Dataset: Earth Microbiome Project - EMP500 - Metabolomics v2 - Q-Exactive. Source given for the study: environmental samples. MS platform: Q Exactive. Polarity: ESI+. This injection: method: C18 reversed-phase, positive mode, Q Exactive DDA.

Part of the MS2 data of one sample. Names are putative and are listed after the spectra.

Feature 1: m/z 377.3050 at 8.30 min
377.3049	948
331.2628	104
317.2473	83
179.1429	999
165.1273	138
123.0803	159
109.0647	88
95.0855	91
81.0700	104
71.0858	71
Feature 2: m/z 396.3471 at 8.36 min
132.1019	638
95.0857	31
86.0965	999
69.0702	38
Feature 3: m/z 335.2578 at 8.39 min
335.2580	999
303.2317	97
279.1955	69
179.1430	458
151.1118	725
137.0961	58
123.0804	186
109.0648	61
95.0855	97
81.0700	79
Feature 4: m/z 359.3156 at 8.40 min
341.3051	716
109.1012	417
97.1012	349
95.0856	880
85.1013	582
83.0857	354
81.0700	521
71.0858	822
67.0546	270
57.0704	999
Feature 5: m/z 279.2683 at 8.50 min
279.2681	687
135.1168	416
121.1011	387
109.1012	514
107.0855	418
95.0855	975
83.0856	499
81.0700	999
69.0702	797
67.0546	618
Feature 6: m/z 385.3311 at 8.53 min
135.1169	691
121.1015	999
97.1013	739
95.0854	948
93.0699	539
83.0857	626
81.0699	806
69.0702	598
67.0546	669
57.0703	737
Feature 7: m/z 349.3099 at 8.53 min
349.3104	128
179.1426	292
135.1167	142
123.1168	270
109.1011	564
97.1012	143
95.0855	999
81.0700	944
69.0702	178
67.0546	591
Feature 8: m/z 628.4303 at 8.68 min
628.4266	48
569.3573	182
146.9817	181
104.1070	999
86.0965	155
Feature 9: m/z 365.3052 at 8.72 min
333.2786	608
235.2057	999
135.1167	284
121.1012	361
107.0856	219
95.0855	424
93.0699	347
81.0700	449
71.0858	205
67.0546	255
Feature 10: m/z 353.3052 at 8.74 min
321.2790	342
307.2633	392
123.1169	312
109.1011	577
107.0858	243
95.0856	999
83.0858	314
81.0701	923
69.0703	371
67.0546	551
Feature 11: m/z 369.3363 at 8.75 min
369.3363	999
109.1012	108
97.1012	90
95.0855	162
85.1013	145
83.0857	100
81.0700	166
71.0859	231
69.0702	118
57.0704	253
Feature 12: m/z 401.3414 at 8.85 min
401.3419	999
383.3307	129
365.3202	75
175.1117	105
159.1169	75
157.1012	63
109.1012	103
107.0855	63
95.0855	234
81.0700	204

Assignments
1 (377.3050): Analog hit: FA 18:3;O2 | [M+H-H2O]+ | delta +84.0939 | +C6H12. That gives C24H41O3+. The scaffold is a hypothesis.
2 (396.3471): Ion C24H46NO3+, likely [M+H]+ of C24H45NO3; structure open. Likely class: Carboxylic acids and derivatives.
3 (335.2578): Peaks explained: 179.1430 C12H19O+, 151.1118 C10H15O+. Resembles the [M+H]+ spectrum of FA 18:3 (m/z 279.2319); the precursor differs by +C3H4O. Formula C21H34O3, [M+H]+. The scaffold is a hypothesis.
4 (359.3156): MG 18:0, C21H42O4, [M+H]+ (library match). (monoacylglycerol)
5 (279.2683): Fragments: 95.0855 C7H11+, 81.0700 C6H9+, 69.0702 C5H9+, 67.0546 C5H7+. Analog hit: FA 16:1 | [M+H-H2O]+ | delta +42.0470 | +C3H6. That gives C19H35O+. Likely change: C3H6 more (longer chain). The scaffold is a hypothesis.
6 (385.3311): Peaks explained: 121.1015 C9H13+, 95.0854 C7H11+. Ion C23H45O4+, likely [M+H]+ of C23H44O4; structure open. Likely class: Glycerolipids. Estimated probability 0.96.
7 (349.3099): Main product ions: 179.1426 C12H19O+, 123.1168 C9H15+, 109.1011 C8H13+, 95.0855 C7H11+, 81.0700 C6H9+, 67.0546 C5H7+. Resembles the [M+H]+ spectrum of FA 18:3 methyl ester (m/z 293.2475); the precursor differs by +C4H8. That gives C23H40O2 ([M+H]+). Suggests C4H8 more (longer chain).
8 (628.4303): Peaks explained: 569.3573 C29H55NaO7P+, 146.9817 C2H5NaO4P+, 104.1070 C5H14NO+. Lipid LPC 24:1 (C32H64NO7P, [M+Na]+); chains and positions are not fixed. Estimated probability 0.93.
9 (365.3052): Main product ions: 333.2786 C22H37O2+, 235.2057 C16H27O+, 95.0855 C7H11+, 81.0700 C6H9+. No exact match. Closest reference: FA 18:1;O methyl ester ([M+H-H2O]+ 295.2632), shifted by +70.0419 (+C4H6O). That gives C23H41O3+. The scaffold is a hypothesis.
10 (353.3052): Fragments: 109.1011 C8H13+, 95.0856 C7H11+, 81.0701 C6H9+, 67.0546 C5H7+. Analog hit: FA 18:1;O methyl ester | [M+H-H2O]+ | delta +58.0419 | +C3H6O. That gives C22H41O3+. The scaffold is a hypothesis.
11 (369.3363): Composition C23H45O3+; not identified further.
12 (401.3414): Level 2: 7-Oxocholesterol | C27H44O2 | [M+H]+ | CC(C)CCCC(C)C1CCC2C3C(=O)C=C4CC(O)CCC4(C)C3CCC12C. Class: Lipids and lipid-like molecules > Steroids and steroid derivatives.
